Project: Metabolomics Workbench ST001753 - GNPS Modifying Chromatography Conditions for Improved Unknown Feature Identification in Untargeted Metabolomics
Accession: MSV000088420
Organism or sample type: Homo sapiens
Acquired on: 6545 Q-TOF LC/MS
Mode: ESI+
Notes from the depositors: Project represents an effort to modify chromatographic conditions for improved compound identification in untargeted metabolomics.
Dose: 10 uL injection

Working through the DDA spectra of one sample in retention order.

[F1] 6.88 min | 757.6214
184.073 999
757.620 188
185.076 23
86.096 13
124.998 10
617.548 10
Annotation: Fragments are those of a sphingomyelin. Mass fits SM 38:2;O2, C43H85N2O6P, as [M+H]+.
Assigned peaks: m/z 184.073 C5H15NO4P+; m/z 757.620 C43H86N2O6P+ (precursor)

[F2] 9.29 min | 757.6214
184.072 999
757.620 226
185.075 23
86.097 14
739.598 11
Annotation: Ion C43H86N2O6P+, likely [M+H]+ of C43H85N2O6P; structure open. Likely class: Sphingolipids. (p = 0.93).
Assigned peaks: m/z 184.072 C5H15NO4P+; m/z 757.620 C43H86N2O6P+ (precursor)

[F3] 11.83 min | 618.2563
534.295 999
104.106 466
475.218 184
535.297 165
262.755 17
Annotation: Not annotated.

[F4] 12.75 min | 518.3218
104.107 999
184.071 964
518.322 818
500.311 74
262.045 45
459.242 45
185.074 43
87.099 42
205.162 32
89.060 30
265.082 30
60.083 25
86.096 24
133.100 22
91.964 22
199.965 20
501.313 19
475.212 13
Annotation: Ion formula C24H50NNaO7P+; adduct and structure open. Likely class: Glycerophospholipids. Another ion of the same compound would help confirm this. (p = 0.97).
Assigned peaks: m/z 104.107 C5H14NO+; m/z 262.045 C7H14NNaO6P+; m/z 500.311 C24H48NNaO6P+ loss of H2O; m/z 518.322 C24H50NNaO7P+ (precursor)

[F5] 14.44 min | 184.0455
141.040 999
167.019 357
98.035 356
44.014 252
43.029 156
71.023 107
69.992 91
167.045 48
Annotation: Ion C5H6N5O3+, likely [M+H]+ of C5H5N5O3; structure open. (p = 0.94).
Chance of each structure for C5H5N5O3 [M+H]+: 8-(hydroxyamino)-3,7-dihydropurine-2,6-dione, O=c1[nH]c(=O)c2[nH]c(NO)nc2[nH]1 (10%); 5-amino-3,7-dihydropurine-2,6,8-trione, NC12NC(=O)N=C1NC(=O)NC2=O (10%); 2-amino-4-hydroxy-1,9-dihydropurine-6,8-dione, NC1=NC2(O)NC(=O)N=C2C(=O)N1 (5%); NC(=O)N=C1C(=O)NC(=O)N=C1N (in silico) (4%); 2-amino-2-hydroxy-1,9-dihydropurine-6,8-dione, NC1(O)N=C2NC(=O)N=C2C(=O)N1 (3%); something else (68%)
Assigned peaks: m/z 44.014 CH2NO+; m/z 69.992 C2NO2+; m/z 98.035 C3H4N3O+ loss of C2H2N2O2; m/z 141.040 C4H5N4O2+ loss of HNCO; m/z 167.019 C5H3N4O3+ loss of NH3

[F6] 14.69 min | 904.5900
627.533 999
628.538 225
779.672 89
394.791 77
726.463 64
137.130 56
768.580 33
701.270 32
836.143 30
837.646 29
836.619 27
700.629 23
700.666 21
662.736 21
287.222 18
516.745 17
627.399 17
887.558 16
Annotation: Ion formula C47H87NO13P+; adduct and structure open. Likely class: Glycerophospholipids. (p = 0.98).
Assigned peaks: m/z 627.533 C41H71O4+

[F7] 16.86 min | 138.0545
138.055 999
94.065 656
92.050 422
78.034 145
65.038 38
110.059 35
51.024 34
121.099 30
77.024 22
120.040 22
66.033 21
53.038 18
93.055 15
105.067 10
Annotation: Ion formula C7H8NO2+; adduct and structure open. Likely class: Pyridines and derivatives. (p = 1.00).
Assigned peaks: m/z 51.024 C4H3+ loss of C3H5NO2; m/z 65.038 C5H5+ loss of C2H3NO2; m/z 78.034 C5H4N+ loss of C2H4O2; m/z 92.050 C6H6N+ loss of CH2O2; m/z 94.065 C6H8N+ loss of CO2; m/z 138.055 C7H8NO2+ (precursor)

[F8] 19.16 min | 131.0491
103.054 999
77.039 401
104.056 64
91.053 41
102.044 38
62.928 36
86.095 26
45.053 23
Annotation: Ion formula C9H7O+; adduct and structure open. (p = 1.00).
Assigned peaks: m/z 77.039 C6H5+ loss of C3H2O; m/z 103.054 C8H7+ loss of CO

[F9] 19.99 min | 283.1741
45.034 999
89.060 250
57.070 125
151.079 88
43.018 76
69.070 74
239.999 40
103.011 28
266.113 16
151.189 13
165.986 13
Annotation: Ion C12H27O7+, likely [M+H]+ of C12H26O7; structure open. Likely class: Organooxygen compounds. (p = 0.96).
Chance of each structure for C12H26O7 [M+H]+: Hexaethylene glycol, OCCOCCOCCOCCOCCOCCO (30%); something else (70%)
Assigned peaks: m/z 43.018 C2H3O+; m/z 45.034 C2H5O+; m/z 57.070 C4H9+; m/z 69.070 C5H9+; m/z 89.060 C4H9O2+

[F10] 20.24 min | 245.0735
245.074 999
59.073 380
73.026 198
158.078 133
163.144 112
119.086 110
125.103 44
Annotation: Unassigned.

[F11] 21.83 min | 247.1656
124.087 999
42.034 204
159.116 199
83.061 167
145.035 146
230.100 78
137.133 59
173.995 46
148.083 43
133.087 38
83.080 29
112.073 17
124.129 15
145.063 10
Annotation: Ion formula C12H19N6+; adduct and structure open. (p = 0.94).
Assigned peaks: m/z 42.034 C2H4N+; m/z 83.061 C4H7N2+; m/z 124.087 C6H10N3+

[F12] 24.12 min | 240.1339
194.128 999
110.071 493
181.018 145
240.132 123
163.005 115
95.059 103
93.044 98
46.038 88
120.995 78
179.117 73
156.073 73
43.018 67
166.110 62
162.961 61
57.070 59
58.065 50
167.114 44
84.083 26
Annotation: Ion C11H18N3O3+, likely [M+H]+ of C11H17N3O3; structure open. Likely class: Carboxylic acids and derivatives. (p = 0.96).
Assigned peaks: m/z 43.018 C2H3O+; m/z 57.070 C4H9+; m/z 58.065 C3H8N+; m/z 93.044 C5H5N2+; m/z 110.071 C5H8N3+; m/z 179.117 C10H15N2O+ loss of CH3NO2; m/z 194.128 C10H16N3O+ loss of CH2O2; m/z 240.132 C11H18N3O3+ (precursor)
